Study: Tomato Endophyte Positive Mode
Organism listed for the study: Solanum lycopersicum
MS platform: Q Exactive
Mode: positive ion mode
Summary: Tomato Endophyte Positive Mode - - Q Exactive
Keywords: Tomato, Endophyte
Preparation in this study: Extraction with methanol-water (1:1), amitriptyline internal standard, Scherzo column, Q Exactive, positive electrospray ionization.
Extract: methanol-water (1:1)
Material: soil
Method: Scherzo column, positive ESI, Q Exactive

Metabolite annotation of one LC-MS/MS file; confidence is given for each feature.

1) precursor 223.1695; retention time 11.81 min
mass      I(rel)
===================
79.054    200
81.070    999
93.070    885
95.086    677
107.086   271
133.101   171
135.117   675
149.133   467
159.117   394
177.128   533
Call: The ion is C14H23O2+.
Peak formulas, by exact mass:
  79.054 C6H7+
  81.070 C6H9+
  93.070 C7H9+
  95.086 C7H11+
  107.086 C8H11+
  133.101 C10H13+ loss of C4H10O2
  135.117 C10H15+ loss of C4H8O2
  149.133 C11H17+ loss of C3H6O2
  159.117 C12H15+ loss of C2H8O2
  177.128 C12H17O+ loss of C2H6O

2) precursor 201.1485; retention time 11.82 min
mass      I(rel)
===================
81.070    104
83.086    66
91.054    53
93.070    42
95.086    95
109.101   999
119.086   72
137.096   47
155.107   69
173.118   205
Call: The ion is C11H21O3+. Likely class: Fatty Acyls.
Peak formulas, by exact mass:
  81.070 C6H9+
  83.086 C6H11+
  91.054 C7H7+
  93.070 C7H9+
  95.086 C7H11+
  109.101 C8H13+ loss of C3H8O3
  119.086 C9H11+ loss of C2H10O3
  137.096 C9H13O+ loss of C2H8O2
  155.107 C9H15O2+ loss of C2H6O
  173.118 C9H17O3+ loss of C2H4

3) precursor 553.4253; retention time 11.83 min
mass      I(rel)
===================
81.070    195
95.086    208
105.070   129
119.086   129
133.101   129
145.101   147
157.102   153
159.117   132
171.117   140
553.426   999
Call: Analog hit: Panaxatriol | CC1(C)CCCC(C)(C2CCC3(C)C2C(O)CC2C4(C)CCC(O)C(C)(C)C4C(O)CC23C)O1 | [M+H]+ | delta +76.0313 | +C6H4. 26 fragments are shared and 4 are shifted. Ion C36H57O4+, neutral C36H56O4. The link is tentative.
Peak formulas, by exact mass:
  81.070 C6H9+
  95.086 C7H11+
  105.070 C8H9+
  119.086 C9H11+
  133.101 C10H13+
  145.101 C11H13+
  157.102 C12H13+
  159.117 C12H15+
  171.117 C13H15+
  553.426 precursor

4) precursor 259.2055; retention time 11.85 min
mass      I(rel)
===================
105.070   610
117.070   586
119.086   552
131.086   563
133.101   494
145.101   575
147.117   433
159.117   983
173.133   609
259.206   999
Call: The ion is C18H27O+. Likely class: Fatty Acyls.
Peak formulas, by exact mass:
  105.070 C8H9+
  117.070 C9H9+
  119.086 C9H11+
  131.086 C10H11+
  133.101 C10H13+
  145.101 C11H13+
  147.117 C11H15+
  159.117 C12H15+
  173.133 C13H17+ loss of C5H10O
  259.206 precursor

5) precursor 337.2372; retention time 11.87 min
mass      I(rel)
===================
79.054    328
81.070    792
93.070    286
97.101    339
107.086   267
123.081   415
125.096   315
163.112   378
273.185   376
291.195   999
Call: The ion is C20H33O4+.
Peak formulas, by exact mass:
  79.054 C6H7+
  81.070 C6H9+
  93.070 C7H9+
  97.101 C7H13+
  107.086 C8H11+
  123.081 C8H11O+
  125.096 C8H13O+
  163.112 C11H15O+
  273.185 C18H25O2+ loss of C2H8O2
  291.195 C18H27O3+ loss of C2H6O

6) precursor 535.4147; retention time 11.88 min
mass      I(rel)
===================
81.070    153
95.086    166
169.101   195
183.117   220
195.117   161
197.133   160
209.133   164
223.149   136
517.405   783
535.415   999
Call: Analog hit: Panaxatriol | CC1(C)CCCC(C)(C2CCC3(C)C2C(O)CC2C4(C)CCC(O)C(C)(C)C4C(O)CC23C)O1 | [M+H-H2O]+ | delta +76.0313 | +C6H4. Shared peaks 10, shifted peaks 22. That gives C36H55O3+. The scaffold is a hypothesis.
Peak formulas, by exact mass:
  81.070 C6H9+
  95.086 C7H11+
  169.101 C13H13+
  183.117 C14H15+
  195.117 C15H15+
  197.133 C15H17+
  209.133 C16H17+
  223.149 C17H19+
  517.405 C36H53O2+ loss of H2O
  535.415 precursor

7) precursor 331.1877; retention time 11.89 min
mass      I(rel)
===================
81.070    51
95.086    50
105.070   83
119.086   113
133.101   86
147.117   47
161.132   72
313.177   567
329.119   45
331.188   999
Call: C18H28NaO4+; most likely C18H28O4 as [M+Na]+. No structure assigned.
Peak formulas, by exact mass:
  81.070 C6H9+
  95.086 C7H11+
  105.070 C8H9+
  119.086 C9H11+
  133.101 C10H13+
  147.117 C11H15+
  161.132 C12H17+
  313.177 C18H26NaO3+ loss of H2O
  331.188 precursor

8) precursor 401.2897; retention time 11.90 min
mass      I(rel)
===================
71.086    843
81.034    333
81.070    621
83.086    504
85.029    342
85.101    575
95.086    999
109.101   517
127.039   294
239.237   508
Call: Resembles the [M+H]+ spectrum of a known compound (CCCCCCCCCCCCCCCC(=O)OCC(O)c1oc(O)c(O)c1O, m/z 415.2690); the precursor differs by +H2 -O. (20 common, 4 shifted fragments) Likely C22H40O6, observed as [M+H]+. The link is tentative.
Peak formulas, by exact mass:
  71.086 C5H11+
  81.034 C5H5O+
  81.070 C6H9+
  83.086 C6H11+
  85.029 C4H5O2+
  85.101 C6H13+
  95.086 C7H11+
  109.101 C8H13+
  127.039 C6H7O3+
  239.237 C16H31O+

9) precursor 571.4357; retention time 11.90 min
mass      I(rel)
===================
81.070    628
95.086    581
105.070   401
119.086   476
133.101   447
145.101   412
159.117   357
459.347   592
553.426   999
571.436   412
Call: The ion is C36H59O5+.
Peak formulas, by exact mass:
  81.070 C6H9+
  95.086 C7H11+
  105.070 C8H9+
  119.086 C9H11+
  133.101 C10H13+
  145.101 C11H13+
  159.117 C12H15+
  459.347 C29H47O4+
  553.426 C36H57O4+ loss of H2O
  571.436 precursor

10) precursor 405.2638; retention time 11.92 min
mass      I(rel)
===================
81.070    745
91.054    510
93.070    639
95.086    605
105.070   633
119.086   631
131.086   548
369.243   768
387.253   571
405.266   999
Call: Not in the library, but it fragments like Bufalin (CC12CCC(O)CC1CCC1C2CCC2(C)C(c3ccc(=O)oc3)CCC12O) offset by +18.0106 = +H2O. 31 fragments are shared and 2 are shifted. Ion formula C24H37O5+. Reads as water added: a hydrated form, or a less dehydrated ion of the same compound. The scaffold is a hypothesis.
Peak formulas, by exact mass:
  81.070 C6H9+
  91.054 C7H7+
  93.070 C7H9+
  95.086 C7H11+
  105.070 C8H9+
  119.086 C9H11+
  131.086 C10H11+
  369.243 C24H33O3+ loss of 2 H2O
  387.253 C24H35O4+ loss of H2O
  405.266 precursor

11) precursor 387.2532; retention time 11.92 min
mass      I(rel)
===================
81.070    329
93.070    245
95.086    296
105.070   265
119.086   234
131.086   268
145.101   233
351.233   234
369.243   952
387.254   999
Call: The ion is C24H35O4+. Likely class: Steroids and steroid derivatives.
Peak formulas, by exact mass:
  81.070 C6H9+
  93.070 C7H9+
  95.086 C7H11+
  105.070 C8H9+
  119.086 C9H11+
  131.086 C10H11+
  145.101 C11H13+
  351.233 C24H31O2+ loss of 2 H2O
  369.243 C24H33O3+ loss of H2O
  387.254 precursor

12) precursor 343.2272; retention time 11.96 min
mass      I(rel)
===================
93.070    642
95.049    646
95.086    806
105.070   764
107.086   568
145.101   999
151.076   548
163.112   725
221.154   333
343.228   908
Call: The ion is C22H31O3+.
Peak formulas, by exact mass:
  93.070 C7H9+
  95.049 C6H7O+
  95.086 C7H11+
  105.070 C8H9+
  107.086 C8H11+
  145.101 C11H13+
  151.076 C9H11O2+
  163.112 C11H15O+
  221.154 C14H21O2+
  343.228 precursor

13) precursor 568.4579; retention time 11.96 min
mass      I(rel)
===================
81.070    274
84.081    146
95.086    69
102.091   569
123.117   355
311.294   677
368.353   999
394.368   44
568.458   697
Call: C33H62NO6+; most likely C33H61NO6 as [M+H]+. No structure assigned. Likely class: Fatty Acyls.
Peak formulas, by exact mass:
  81.070 C6H9+
  84.081 C5H10N+
  95.086 C7H11+
  102.091 C5H12NO+
  123.117 C9H15+
  311.294 C20H39O2+
  368.353 C23H46NO2+
  394.368 C25H48NO2+
  568.458 precursor
Chance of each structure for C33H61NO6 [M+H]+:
  CCCCCCCCCCCCCCCCCC(=O)OCCN1C(C)(C)CC(OC(=O)CCC(=O)O)CC1(C)C (in silico) (22%)
  none of these (78%)

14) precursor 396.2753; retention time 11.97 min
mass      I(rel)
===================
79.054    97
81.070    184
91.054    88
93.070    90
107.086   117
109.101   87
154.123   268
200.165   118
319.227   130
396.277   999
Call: Formula only (level 4): C22H37NO5, [M+H]+.
Peak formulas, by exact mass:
  79.054 C6H7+
  81.070 C6H9+
  91.054 C7H7+
  93.070 C7H9+
  107.086 C8H11+
  109.101 C8H13+
  154.123 C9H16NO+
  200.165 C11H22NO2+
  319.227 C20H31O3+ loss of C2H7NO2
  396.277 precursor

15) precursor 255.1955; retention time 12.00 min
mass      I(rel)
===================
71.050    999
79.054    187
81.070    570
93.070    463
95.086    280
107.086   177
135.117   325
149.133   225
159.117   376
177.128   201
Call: The ion is C15H27O3+.
Peak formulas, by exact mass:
  71.050 C4H7O+
  79.054 C6H7+
  81.070 C6H9+
  93.070 C7H9+
  95.086 C7H11+
  107.086 C8H11+
  135.117 C10H15+
  149.133 C11H17+
  159.117 C12H15+ loss of C3H12O3
  177.128 C12H17O+ loss of C3H10O2

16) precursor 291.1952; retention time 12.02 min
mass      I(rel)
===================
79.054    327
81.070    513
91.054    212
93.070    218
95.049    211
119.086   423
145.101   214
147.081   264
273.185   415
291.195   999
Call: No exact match. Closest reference: FA 18:2;O3 ([M+H-2H2O]+ 293.2111), shifted by -2.0157 (-H2). 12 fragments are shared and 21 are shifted. Ion formula C18H27O3+. The link is tentative.
Peak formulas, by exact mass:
  79.054 C6H7+
  81.070 C6H9+
  91.054 C7H7+
  93.070 C7H9+
  95.049 C6H7O+
  119.086 C9H11+
  145.101 C11H13+
  147.081 C10H11O+
  273.185 C18H25O2+ loss of H2O
  291.195 precursor

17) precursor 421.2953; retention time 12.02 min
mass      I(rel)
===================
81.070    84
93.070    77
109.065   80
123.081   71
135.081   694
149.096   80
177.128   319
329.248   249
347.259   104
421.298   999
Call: No annotation.

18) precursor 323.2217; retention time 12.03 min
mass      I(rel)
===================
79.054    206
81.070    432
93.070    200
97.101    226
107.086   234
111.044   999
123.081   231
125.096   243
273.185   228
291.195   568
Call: The ion is C19H31O4+.
Peak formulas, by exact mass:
  79.054 C6H7+
  81.070 C6H9+
  93.070 C7H9+
  97.101 C7H13+
  107.086 C8H11+
  111.044 C6H7O2+
  123.081 C8H11O+
  125.096 C8H13O+
  273.185 C18H25O2+ loss of CH6O2
  291.195 C18H27O3+ loss of CH4O

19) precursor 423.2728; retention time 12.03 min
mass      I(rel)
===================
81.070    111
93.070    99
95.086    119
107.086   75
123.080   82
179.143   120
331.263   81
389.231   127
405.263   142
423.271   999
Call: Unknown.

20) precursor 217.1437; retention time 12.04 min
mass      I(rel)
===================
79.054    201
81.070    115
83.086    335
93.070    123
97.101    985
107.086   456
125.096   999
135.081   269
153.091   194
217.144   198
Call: The ion is C11H21O4+. Likely class: Fatty Acyls.
Peak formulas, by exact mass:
  79.054 C6H7+
  81.070 C6H9+
  83.086 C6H11+
  93.070 C7H9+
  97.101 C7H13+
  107.086 C8H11+
  125.096 C8H13O+ loss of C3H8O3
  135.081 C9H11O+ loss of C2H10O3
  153.091 C9H13O2+ loss of C2H8O2
  217.144 precursor

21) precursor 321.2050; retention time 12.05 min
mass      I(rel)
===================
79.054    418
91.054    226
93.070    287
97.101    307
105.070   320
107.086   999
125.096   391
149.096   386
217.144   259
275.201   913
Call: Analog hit: FA 18:2;O3 | [M+H-2H2O]+ | delta +27.9949 | +CO. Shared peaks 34, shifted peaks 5. That gives C19H29O4+. Treat the relationship as a lead only.
Peak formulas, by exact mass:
  79.054 C6H7+
  91.054 C7H7+
  93.070 C7H9+
  97.101 C7H13+
  105.070 C8H9+
  107.086 C8H11+
  125.096 C8H13O+
  149.096 C10H13O+
  275.201 C18H27O2+ loss of CH2O2

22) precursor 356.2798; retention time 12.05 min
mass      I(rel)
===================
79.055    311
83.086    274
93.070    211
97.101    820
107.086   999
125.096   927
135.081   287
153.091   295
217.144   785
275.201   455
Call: The ion is C20H38NO4+.
Peak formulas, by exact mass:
  79.055 C6H7+
  83.086 C6H11+
  93.070 C7H9+
  97.101 C7H13+
  107.086 C8H11+
  125.096 C8H13O+
  135.081 C9H11O+
  153.091 C9H13O2+
  217.144 C11H21O4+
  275.201 C18H27O2+ loss of C2H11NO2

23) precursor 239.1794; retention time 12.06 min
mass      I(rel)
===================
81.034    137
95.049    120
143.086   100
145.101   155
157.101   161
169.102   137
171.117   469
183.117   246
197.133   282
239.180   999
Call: The ion is C18H23+.
Peak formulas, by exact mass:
  143.086 C11H11+ loss of C7H12
  145.101 C11H13+ loss of C7H10
  157.101 C12H13+ loss of C6H10
  169.102 C13H13+ loss of C5H10
  171.117 C13H15+ loss of C5H8
  183.117 C14H15+ loss of C4H8
  197.133 C15H17+ loss of C3H6
  239.180 precursor

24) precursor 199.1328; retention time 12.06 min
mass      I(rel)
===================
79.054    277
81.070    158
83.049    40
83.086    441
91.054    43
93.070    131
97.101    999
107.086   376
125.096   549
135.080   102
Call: The ion is C11H19O3+.
Peak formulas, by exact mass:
  79.054 C6H7+
  81.070 C6H9+
  83.049 C5H7O+
  83.086 C6H11+
  91.054 C7H7+
  93.070 C7H9+
  97.101 C7H13+
  107.086 C8H11+ loss of C3H8O3
  125.096 C8H13O+ loss of C3H6O2
  135.080 C9H11O+ loss of C2H8O2
Chance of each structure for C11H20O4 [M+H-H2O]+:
  azelaic acid monoethyl ester, CCOC(=O)CCCCCCCC(=O)O (16%)
  none of these (84%)

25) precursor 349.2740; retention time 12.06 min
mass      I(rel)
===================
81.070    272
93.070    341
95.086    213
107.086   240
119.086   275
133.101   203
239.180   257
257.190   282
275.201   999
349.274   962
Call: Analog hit: FA 18:2;O3 | [M+H-2H2O]+ | delta +56.0626 | +C4H8. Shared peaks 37, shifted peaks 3. Ion formula C22H37O3+. Likely change: C4H8 more (longer chain). The link is tentative.
Peak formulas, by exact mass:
  81.070 C6H9+
  93.070 C7H9+
  95.086 C7H11+
  107.086 C8H11+
  119.086 C9H11+
  133.101 C10H13+
  275.201 C18H27O2+ loss of C4H10O
  349.274 precursor

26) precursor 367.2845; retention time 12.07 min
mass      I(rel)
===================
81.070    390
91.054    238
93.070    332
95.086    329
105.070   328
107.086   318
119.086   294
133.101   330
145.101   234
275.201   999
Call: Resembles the [M+H-H2O]+ spectrum of FA 18:2;O3 (m/z 311.2217); the precursor differs by +C4H8. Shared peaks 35, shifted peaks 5. Ion formula C22H39O4+. Likely change: C4H8 more (longer chain). Treat the relationship as a lead only.
Peak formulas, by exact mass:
  81.070 C6H9+
  91.054 C7H7+
  93.070 C7H9+
  95.086 C7H11+
  105.070 C8H9+
  107.086 C8H11+
  119.086 C9H11+
  133.101 C10H13+
  145.101 C11H13+

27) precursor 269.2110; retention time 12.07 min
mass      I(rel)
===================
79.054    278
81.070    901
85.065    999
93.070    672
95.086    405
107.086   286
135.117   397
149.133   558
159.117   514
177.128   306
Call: Best ion formula, uncertain: C16H29O3+.
Peak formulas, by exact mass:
  79.054 C6H7+
  81.070 C6H9+
  85.065 C5H9O+
  93.070 C7H9+
  95.086 C7H11+
  107.086 C8H11+
  135.117 C10H15+
  149.133 C11H17+

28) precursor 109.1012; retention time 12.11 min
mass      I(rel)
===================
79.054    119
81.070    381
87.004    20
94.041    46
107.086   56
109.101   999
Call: The ion is C8H13+.
Peak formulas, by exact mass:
  79.054 C6H7+ loss of C2H6
  81.070 C6H9+ loss of C2H4
  109.101 precursor

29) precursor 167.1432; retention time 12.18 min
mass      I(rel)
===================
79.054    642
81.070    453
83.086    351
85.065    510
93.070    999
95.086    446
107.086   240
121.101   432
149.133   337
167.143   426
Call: C11H19O+; most likely C11H18O as [M+H]+. No structure assigned.
Peak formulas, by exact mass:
  79.054 C6H7+ loss of C5H12O
  81.070 C6H9+ loss of C5H10O
  83.086 C6H11+ loss of C5H8O
  85.065 C5H9O+ loss of C6H10
  93.070 C7H9+ loss of C4H10O
  95.086 C7H11+ loss of C4H8O
  107.086 C8H11+ loss of C3H8O
  121.101 C9H13+ loss of C2H6O
  149.133 C11H17+ loss of H2O
  167.143 precursor
Chance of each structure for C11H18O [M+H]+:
  2,4-Undecadienal, CCCCCCC=CC=CC=O (7%)
  cyclobutyl(cyclohexyl)methanone, O=C(C1CCCCC1)C1CCC1 (6%)
  2,6-dimethylnona-6,8-dien-4-one, C=CC=C(C)CC(=O)CC(C)C (3%)
  none of these (84%)

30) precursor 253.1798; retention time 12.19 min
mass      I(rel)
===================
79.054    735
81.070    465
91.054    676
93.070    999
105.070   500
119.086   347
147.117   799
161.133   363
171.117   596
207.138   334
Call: The ion is C15H25O3+.
Peak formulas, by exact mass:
  79.054 C6H7+
  81.070 C6H9+
  91.054 C7H7+
  93.070 C7H9+
  105.070 C8H9+
  119.086 C9H11+
  147.117 C11H15+
  161.133 C12H17+ loss of C3H8O3
  171.117 C13H15+ loss of C2H10O3
  207.138 C13H19O2+ loss of C2H6O
